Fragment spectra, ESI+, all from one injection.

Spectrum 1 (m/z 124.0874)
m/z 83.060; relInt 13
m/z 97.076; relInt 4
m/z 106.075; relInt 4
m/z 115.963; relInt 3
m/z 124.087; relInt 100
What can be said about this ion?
The ion is C6H10N3+. Confidence 1.00. Observed at 5.0 min.
Fragment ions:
124.087 precursor
97.076 C5H9N2+ loss of HCN
83.060 C4H7N2+ loss of C2H3N

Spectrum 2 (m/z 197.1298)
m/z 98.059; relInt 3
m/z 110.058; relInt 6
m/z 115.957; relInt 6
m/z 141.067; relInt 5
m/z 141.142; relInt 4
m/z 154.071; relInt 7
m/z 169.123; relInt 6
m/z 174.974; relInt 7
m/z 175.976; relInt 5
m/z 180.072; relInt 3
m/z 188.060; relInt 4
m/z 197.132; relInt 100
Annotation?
Unassigned. Observed at 5.4 min.

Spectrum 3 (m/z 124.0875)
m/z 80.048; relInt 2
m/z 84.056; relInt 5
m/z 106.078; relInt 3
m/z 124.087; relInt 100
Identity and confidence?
Likely formula C6H9N3 ([M+H]+, ion C6H10N3+). Confidence 0.92. Observed at 5.5 min.
Candidates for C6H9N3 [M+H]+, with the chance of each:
1-prop-1-en-2-ylpyrazol-3-amine, C=C(C)n1ccc(N)n1: 12%
other: 88%
Fragment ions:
124.087 precursor
84.056 C3H6N3+ loss of C3H4

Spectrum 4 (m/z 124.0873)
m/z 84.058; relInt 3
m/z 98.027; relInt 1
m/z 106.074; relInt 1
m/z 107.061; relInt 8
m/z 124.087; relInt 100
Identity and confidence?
Likely formula C6H9N3 ([M+H]+, ion C6H10N3+). Confidence 0.96. Observed at 5.6 min.
Candidates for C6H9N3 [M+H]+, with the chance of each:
benzene-1,3,5-triamine, Nc1cc(N)cc(N)c1: 35%
benzene-1,2,4-triamine, Nc1ccc(N)c(N)c1: 14%
other: 51%
Fragment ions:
124.087 precursor
107.061 C6H7N2+ loss of NH3

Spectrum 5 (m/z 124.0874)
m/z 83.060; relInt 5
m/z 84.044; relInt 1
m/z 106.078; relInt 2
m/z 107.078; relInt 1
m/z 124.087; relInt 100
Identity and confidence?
The ion is C6H10N3+. Confidence 0.98. Observed at 5.7 min.
Fragment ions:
124.087 precursor
83.060 C4H7N2+ loss of C2H3N

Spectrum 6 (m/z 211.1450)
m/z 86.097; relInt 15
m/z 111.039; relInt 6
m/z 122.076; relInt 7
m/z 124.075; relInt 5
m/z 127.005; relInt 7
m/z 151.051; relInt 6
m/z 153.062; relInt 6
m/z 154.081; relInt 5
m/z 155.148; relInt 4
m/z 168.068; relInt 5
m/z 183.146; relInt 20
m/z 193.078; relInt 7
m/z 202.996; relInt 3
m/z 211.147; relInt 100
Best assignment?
Unknown. Observed at 6.1 min.

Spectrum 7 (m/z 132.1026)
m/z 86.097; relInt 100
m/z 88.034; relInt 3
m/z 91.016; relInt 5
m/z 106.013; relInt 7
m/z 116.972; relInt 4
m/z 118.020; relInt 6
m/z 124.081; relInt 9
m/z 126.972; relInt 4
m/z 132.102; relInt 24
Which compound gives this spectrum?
Likely formula C6H13NO2 ([M+H]+, ion C6H14NO2+). Confidence 0.98. Observed at 6.4 min.
Candidates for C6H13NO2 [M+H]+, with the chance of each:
Isoleucine, CCC(C)C(N)C(=O)O: 20%
Leucine, CC(C)CC(N)C(=O)O: 5%
other: 75%
Fragment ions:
132.102 precursor
86.097 C5H12N+ loss of CH2O2

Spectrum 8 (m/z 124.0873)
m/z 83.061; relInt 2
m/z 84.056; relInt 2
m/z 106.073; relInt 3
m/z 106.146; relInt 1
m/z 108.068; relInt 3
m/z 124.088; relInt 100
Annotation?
The ion is C6H10N3+. Confidence 1.00. Observed at 6.7 min.
Fragment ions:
124.088 precursor
108.068 C6H8N2+•
84.056 C3H6N3+ loss of C3H4
83.061 C4H7N2+ loss of C2H3N

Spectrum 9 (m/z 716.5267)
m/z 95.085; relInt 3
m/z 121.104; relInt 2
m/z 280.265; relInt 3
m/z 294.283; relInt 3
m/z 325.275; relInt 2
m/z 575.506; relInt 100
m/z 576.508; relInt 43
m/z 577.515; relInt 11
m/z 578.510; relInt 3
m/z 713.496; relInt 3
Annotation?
Level 3: PE 34:2 | C39H74NO8P | [M+H]+. Observed at 7.3 min.
Fragment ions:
575.506 C37H67O4+

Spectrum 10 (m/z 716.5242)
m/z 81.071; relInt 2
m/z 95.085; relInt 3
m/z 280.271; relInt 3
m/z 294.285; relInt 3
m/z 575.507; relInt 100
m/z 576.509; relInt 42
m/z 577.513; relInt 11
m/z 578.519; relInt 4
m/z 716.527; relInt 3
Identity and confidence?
[M+H]+ of PE 34:2, C39H74NO8P (rule-based lipid annotation). Observed at 7.3 min.
Fragment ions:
716.527 precursor
575.507 C37H67O4+

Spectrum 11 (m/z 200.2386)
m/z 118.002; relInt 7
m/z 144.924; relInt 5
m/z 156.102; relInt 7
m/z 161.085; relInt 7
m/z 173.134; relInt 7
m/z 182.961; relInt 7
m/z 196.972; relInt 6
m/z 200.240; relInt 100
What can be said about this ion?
Not annotated. Observed at 7.3 min.

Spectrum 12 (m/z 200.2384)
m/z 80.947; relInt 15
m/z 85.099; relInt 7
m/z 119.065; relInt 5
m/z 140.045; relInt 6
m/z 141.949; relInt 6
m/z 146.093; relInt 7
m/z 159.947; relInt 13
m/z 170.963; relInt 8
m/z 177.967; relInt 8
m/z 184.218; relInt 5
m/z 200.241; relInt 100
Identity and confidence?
No annotation. Observed at 7.6 min.

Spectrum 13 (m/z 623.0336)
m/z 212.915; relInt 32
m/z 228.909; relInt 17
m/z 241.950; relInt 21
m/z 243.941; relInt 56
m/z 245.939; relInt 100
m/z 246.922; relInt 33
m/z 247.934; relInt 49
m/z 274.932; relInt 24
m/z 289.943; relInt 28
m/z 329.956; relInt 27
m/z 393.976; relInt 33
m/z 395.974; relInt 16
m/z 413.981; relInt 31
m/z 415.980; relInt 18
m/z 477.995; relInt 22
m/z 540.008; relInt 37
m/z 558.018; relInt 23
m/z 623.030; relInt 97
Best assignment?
Not annotated. Observed at 8.0 min.

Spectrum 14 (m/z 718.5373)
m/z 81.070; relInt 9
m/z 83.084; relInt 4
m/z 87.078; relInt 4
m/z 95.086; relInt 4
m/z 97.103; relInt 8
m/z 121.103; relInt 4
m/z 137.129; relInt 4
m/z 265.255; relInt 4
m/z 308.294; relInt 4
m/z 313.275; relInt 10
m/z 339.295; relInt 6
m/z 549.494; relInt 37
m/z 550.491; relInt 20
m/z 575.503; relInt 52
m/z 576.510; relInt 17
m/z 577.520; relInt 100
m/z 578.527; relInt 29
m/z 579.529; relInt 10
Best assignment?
[M+H]+ of PE 34:1, C39H76NO8P (rule-based lipid annotation). Observed at 8.1 min.
Fragment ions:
578.527 C33H73NO4P+
577.520 C37H69O4+
576.510 C33H71NO4P+
575.503 C37H67O4+
549.494 C38H63NO+•
313.275 C19H37O3+
308.294 C20H38NO+
121.103 C9H13+
81.070 C6H9+

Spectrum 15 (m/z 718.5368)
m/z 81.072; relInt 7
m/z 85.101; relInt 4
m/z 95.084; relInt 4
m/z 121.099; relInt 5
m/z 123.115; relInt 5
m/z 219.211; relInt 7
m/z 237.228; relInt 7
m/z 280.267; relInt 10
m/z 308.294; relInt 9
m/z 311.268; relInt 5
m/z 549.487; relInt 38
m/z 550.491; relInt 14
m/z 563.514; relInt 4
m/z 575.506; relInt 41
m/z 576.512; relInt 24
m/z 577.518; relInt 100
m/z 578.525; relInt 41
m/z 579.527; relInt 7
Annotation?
Level 3: PE 34:1 | C39H76NO8P | [M+H]+. Observed at 8.1 min.
Fragment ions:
578.525 C33H73NO4P+
577.518 C37H69O4+
576.512 C33H71NO4P+
575.506 C37H67O4+
563.514 C33H72O4P+
549.487 C35H65O4+
308.294 C20H38NO+
219.211 C16H27+
85.101 C6H13+

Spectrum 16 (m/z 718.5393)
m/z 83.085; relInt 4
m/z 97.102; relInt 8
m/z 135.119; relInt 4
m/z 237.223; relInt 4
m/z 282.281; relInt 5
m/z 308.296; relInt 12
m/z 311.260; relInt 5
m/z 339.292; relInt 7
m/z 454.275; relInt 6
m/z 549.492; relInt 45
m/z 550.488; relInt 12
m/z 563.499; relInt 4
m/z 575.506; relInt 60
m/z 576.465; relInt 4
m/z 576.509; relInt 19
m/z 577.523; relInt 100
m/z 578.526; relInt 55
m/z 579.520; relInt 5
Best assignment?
phosphatidylethanolamine; PE 34:1; C39H76NO8P; [M+H]+. Observed at 8.2 min.
Fragment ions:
578.526 C33H73NO4P+
577.523 C37H69O4+
575.506 C37H67O4+
339.292 C21H39O3+
311.260 C19H35O3+
308.296 C20H38NO+
282.281 C18H36NO+
97.102 C7H13+

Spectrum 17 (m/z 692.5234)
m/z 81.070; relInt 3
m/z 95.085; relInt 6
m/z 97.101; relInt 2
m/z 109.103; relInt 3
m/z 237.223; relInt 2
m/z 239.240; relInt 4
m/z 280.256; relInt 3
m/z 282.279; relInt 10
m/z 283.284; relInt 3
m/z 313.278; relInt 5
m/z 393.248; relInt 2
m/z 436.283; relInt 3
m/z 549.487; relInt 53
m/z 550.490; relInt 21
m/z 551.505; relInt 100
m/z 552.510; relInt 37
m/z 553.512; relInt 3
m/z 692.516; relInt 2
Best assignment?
phosphatidylethanolamine; PE 32:0; C37H74NO8P; [M+H]+. Observed at 8.2 min.
Fragment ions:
551.505 C35H67O4+
549.487 C35H65O4+
282.279 C18H36NO+
95.085 C7H11+

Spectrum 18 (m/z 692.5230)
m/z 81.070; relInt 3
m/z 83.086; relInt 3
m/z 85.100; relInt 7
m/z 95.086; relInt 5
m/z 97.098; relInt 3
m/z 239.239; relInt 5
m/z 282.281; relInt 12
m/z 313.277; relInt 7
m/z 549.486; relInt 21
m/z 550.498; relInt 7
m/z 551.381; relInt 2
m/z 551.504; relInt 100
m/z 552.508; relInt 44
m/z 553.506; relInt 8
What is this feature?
Lipid: PE 32:0 (C37H74NO8P, [M+H]+). Observed at 8.2 min.
Fragment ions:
551.504 C35H67O4+
550.498 C31H69NO4P+
549.486 C35H65O4+
282.281 C18H36NO+
239.239 C16H31O+
95.086 C7H11+

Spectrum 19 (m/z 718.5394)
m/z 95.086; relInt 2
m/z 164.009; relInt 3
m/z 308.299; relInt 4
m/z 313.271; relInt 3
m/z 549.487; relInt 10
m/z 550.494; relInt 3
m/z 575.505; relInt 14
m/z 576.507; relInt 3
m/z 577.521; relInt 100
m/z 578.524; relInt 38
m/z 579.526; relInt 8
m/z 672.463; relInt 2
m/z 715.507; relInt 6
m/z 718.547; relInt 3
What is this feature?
Level 3: PE 34:1 | C39H76NO8P | [M+H]+. Observed at 8.3 min.
Fragment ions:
718.547 precursor
577.521 C37H69O4+
575.505 C37H67O4+
549.487 C35H65O4+

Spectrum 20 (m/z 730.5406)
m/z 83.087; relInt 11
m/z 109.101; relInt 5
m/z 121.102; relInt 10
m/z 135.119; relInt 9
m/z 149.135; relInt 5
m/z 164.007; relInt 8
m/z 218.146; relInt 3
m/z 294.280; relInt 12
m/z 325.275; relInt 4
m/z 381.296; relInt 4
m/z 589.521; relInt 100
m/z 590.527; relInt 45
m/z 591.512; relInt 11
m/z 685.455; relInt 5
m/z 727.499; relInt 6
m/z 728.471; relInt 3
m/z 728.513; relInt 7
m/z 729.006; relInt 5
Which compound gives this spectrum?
PE 35:2, C40H76NO8P, [M+H]+; phosphatidylethanolamine by its class-specific fragments. Observed at 8.4 min.
Fragment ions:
591.512 C34H72O5P+
589.521 C38H69O4+
294.280 C19H36NO+
121.102 C9H13+
109.101 C8H13+
83.087 C6H11+

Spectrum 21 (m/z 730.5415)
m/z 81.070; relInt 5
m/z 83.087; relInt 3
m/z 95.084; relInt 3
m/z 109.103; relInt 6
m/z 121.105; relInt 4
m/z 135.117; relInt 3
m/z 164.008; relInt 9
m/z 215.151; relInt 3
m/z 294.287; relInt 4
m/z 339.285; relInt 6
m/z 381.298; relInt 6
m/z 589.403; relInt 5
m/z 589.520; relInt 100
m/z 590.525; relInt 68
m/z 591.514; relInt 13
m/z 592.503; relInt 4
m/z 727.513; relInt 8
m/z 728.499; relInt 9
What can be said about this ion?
Fragments are those of a phosphatidylethanolamine. Mass fits PE 35:2, C40H76NO8P, as [M+H]+. Observed at 8.4 min.
Fragment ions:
591.514 C34H72O5P+
590.525 C34H73NO4P+
589.520 C38H69O4+
81.070 C6H9+

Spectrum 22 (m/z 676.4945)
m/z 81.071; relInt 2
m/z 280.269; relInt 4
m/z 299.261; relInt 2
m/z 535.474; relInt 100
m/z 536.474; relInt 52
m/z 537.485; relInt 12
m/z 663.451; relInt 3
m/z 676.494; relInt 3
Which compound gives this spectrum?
Level 3: PE 31:1 | C36H70NO8P | [M+H]+. Sum composition; the individual chains are not resolved. Observed at 8.8 min.
Fragment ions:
676.494 precursor
535.474 C34H63O4+

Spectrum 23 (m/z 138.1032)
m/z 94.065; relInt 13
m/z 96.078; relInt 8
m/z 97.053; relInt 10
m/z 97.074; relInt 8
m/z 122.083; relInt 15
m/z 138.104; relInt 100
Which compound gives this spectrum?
The ion is C7H12N3+. Confidence 0.96. Observed at 8.9 min.
Fragment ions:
138.104 precursor
122.083 C7H10N2+•
94.065 C6H8N+ loss of CH4N2

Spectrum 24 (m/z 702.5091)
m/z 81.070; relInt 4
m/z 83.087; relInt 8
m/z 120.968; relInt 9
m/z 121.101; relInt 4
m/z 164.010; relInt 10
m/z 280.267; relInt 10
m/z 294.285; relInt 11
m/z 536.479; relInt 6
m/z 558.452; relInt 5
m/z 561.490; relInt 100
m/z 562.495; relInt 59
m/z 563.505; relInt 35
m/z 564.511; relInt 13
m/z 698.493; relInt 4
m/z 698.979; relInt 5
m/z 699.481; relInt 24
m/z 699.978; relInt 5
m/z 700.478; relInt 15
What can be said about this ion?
[M+H]+ of PE 33:2, C38H72NO8P (rule-based lipid annotation). Observed at 9.1 min.
Fragment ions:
563.505 C36H67O4+
562.495 C32H69NO4P+
561.490 C36H65O4+
558.452 C35H60NO4+
536.479 C30H67NO4P+
164.010 C4H7NO4P+
121.101 C9H13+
120.968 C2H2O4P+
83.087 C6H11+

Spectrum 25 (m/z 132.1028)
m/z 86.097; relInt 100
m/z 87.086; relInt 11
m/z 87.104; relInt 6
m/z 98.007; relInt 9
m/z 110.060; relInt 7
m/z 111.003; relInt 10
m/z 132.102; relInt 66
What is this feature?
Likely formula C6H13NO2 ([M+H]+, ion C6H14NO2+). Confidence 0.97. Observed at 9.1 min.
Candidates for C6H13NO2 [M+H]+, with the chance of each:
Leucine, CC(C)CC(N)C(=O)O: 34%
Isoleucine, CCC(C)C(N)C(=O)O: 4%
other: 62%
Fragment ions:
132.102 precursor
86.097 C5H12N+ loss of CH2O2

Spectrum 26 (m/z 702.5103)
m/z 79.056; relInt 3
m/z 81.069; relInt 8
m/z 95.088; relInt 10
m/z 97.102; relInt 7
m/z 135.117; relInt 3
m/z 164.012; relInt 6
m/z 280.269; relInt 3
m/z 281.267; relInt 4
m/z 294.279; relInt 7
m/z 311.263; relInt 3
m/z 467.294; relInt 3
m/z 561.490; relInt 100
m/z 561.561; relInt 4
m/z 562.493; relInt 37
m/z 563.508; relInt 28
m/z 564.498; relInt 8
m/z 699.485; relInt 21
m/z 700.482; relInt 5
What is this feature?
phosphatidylethanolamine; PE 33:2; C38H72NO8P; [M+H]+. Observed at 9.2 min.
Fragment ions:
563.508 C36H67O4+
561.490 C36H65O4+
294.279 C19H36NO+
164.012 C4H7NO4P+
97.102 C7H13+
81.069 C6H9+

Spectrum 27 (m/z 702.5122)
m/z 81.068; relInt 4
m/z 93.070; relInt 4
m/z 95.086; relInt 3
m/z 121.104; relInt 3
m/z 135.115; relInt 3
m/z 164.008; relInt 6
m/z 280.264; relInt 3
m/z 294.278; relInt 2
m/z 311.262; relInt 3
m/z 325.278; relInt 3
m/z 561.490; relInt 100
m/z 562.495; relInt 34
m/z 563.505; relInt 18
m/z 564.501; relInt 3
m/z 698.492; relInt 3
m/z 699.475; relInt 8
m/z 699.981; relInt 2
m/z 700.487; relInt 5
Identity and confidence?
phosphatidylethanolamine; PE 33:2; C38H72NO8P; [M+H]+. Observed at 9.2 min.
Fragment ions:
563.505 C36H67O4+
561.490 C36H65O4+

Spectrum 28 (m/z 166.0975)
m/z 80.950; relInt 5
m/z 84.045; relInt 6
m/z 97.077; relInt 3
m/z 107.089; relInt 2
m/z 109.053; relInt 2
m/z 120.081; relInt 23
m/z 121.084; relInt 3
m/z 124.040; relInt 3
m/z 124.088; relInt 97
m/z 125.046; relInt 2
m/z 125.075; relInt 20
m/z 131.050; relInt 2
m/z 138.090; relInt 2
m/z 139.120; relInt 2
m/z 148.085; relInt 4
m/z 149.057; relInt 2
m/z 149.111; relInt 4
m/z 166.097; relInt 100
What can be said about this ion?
Likely formula C8H11N3O ([M+H]+, ion C8H12N3O+). Confidence 0.95. Observed at 9.2 min.
Candidates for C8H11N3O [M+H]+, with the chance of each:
N-(2,5-dimethylpyrimidin-4-yl)acetamide, CC(=O)Nc1nc(C)ncc1C (in silico): 8%
N-(4,6-dimethylpyrimidin-2-yl)acetamide, CC(=O)Nc1nc(C)cc(C)n1: 3%
other: 89%
Fragment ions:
166.097 precursor
124.088 C6H10N3+ loss of C2H2O
84.045 C4H6NO+ loss of C4H6N2

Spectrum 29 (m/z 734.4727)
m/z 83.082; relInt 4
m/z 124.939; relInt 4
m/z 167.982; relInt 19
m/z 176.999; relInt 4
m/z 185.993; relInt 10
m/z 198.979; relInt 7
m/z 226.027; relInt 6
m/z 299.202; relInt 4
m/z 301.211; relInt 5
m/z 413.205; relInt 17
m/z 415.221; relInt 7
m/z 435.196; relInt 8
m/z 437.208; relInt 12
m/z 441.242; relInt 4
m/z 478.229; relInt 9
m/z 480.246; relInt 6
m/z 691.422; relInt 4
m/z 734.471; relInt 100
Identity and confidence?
Not annotated. Observed at 9.8 min.

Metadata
Organism: Escherichia coli
Mass spectrometer: maXis 4G
Preparation in this study: Direct injection of untreated culture supernatant (no SPE) on a maXis 4G QTOF mass spectrometer.
Study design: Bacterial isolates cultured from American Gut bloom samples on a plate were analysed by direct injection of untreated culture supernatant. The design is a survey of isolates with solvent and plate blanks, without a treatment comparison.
Extract: untreated, no SPE
Setting: American Gut bloom isolates
Material: culture supernatant
Method: direct injection, maXis 4G
Study: AMG Bloom Attack untreated supernatant
